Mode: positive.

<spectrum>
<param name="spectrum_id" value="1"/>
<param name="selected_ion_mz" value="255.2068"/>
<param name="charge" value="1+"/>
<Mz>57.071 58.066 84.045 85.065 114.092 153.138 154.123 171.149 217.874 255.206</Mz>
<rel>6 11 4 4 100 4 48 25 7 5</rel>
<ann>"C4H9+" "C3H8N+" "" "C5H9O+" "C6H12NO+" "" "C9H16NO+" "C9H19N2O+ (loss of C5H8O)" "" "precursor"</ann>
</spectrum>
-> Composition C14H27N2O2+; not identified further. Likely class: Fatty Acyls. Elutes at 4.8 min.

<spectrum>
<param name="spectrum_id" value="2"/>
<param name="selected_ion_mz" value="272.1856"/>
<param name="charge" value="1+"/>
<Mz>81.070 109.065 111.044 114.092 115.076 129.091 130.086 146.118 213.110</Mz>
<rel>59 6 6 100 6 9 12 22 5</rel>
<ann>"C6H9+" "C7H9O+" "C6H7O2+" "C6H12NO+" "C6H11O2+" "C7H13O2+" "" "C7H16NO2+" ""</ann>
</spectrum>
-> Composition C14H26NO4+; not identified further. Elutes at 4.9 min.

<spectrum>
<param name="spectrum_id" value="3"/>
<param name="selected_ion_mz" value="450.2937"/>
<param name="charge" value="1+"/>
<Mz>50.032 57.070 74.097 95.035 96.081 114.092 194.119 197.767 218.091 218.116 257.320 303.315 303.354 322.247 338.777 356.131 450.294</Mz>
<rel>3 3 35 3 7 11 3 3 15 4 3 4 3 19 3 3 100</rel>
<ann>"" "C4H9+" "C4H12N+" "C2H7O4+" "C6H10N+" "C6H12NO+" "C11H16NO2+" "" "C9H13N3NaO2+" "C11H17NNaO2+" "" "" "" "C16H33N3NaO2+" "" "" "precursor"</ann>
</spectrum>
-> Ion C22H41N3NaO5+, likely [M+Na]+ of C22H41N3O5; structure open. Likely class: Fatty Acyls. This ion alone may not settle the call. Elutes at 5.0 min.

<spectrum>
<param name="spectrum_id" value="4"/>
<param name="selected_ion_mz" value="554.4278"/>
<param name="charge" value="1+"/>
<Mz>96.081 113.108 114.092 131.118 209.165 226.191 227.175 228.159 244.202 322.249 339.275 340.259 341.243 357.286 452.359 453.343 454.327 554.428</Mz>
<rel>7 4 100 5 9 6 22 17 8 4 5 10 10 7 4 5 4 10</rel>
<ann>"C6H10N+" "C6H13N2+" "C6H12NO+" "C6H15N2O+" "C12H21N2O+" "C12H24N3O+" "C12H23N2O2+" "C12H22NO3+" "C12H26N3O2+" "C18H32N3O2+" "C18H35N4O2+" "C18H34N3O3+" "" "C18H37N4O3+" "" "C24H45N4O4+" "C24H44N3O5+" "precursor"</ann>
</spectrum>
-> Ion C29H56N5O5+, likely [M+H]+ of C29H55N5O5; structure open. Elutes at 5.0 min.

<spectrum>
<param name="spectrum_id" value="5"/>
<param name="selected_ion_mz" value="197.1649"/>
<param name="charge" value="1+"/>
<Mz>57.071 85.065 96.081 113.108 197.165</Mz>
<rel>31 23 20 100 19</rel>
<ann>"C4H9+" "C5H9O+" "C6H10N+" "C6H13N2+ (loss of C5H8O)" "precursor"</ann>
</spectrum>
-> Ion C11H21N2O+, likely [M+H]+ of C11H20N2O; structure open. Elutes at 5.0 min.

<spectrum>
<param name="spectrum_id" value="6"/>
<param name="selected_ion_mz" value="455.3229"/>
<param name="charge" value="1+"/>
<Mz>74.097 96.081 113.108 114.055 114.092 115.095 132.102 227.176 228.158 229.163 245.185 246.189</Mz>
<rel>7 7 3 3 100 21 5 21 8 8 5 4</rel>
<ann>"C4H12N+" "C6H10N+" "" "" "C6H12NO+" "" "C6H14NO2+" "C12H23N2O2+" "" "" "" ""</ann>
</spectrum>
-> Composition C23H43N4O5+; not identified further. This ion alone may not settle the call. Elutes at 4.9 min.

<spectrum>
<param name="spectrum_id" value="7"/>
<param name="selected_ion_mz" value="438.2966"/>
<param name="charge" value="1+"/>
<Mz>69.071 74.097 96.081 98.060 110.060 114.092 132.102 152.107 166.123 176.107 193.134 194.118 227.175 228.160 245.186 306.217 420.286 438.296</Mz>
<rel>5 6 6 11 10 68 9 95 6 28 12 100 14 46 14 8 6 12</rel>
<ann>"C5H9+" "C4H12N+" "C6H10N+" "C5H8NO+" "C6H8NO+" "C6H12NO+" "C6H14NO2+" "C9H14NO+" "C10H16NO+" "C11H14NO+" "C11H17N2O+" "C11H16NO2+" "C12H23N2O2+" "C12H22NO3+" "C12H25N2O3+" "" "C23H38N3O4+ (loss of H2O)" "precursor"</ann>
</spectrum>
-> Composition C23H40N3O5+; not identified further. Elutes at 4.9 min.

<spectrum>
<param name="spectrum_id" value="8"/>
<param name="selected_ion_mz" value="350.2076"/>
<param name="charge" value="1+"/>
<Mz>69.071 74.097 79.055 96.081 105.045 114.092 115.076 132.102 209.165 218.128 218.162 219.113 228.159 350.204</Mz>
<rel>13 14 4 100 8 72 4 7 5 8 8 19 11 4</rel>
<ann>"C5H9+" "C4H12N+" "C6H7+" "C6H10N+" "C6H5N2+" "C6H12NO+" "" "C6H14NO2+" "C12H21N2O+" "C12H16N3O+" "" "C12H15N2O2+" "C12H22NO3+" "precursor"</ann>
</spectrum>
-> Ion C18H28N3O4+, likely [M+H]+ of C18H27N3O4; structure open. Likely class: Pyridines and derivatives. Elutes at 4.9 min.
Ranked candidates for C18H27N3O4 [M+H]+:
- O=C(O)CCCCCNC(=O)CCCCCNC(=O)c1ccccn1 (in silico) 21%
- not listed 79%

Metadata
Source given for the study: environmental samples
MS platform: Q Exactive
Preparation in this study: PPL solid-phase extraction of seawater DOM; stored at -80 C for two months; untargeted LC-MS/MS in positive mode on Q Exactive.
Run details: setting: shipboard incubation experiment; material: seawater dissolved organic matter (PPL extract); method: LC-MS/MS positive mode, Q Exactive
Project: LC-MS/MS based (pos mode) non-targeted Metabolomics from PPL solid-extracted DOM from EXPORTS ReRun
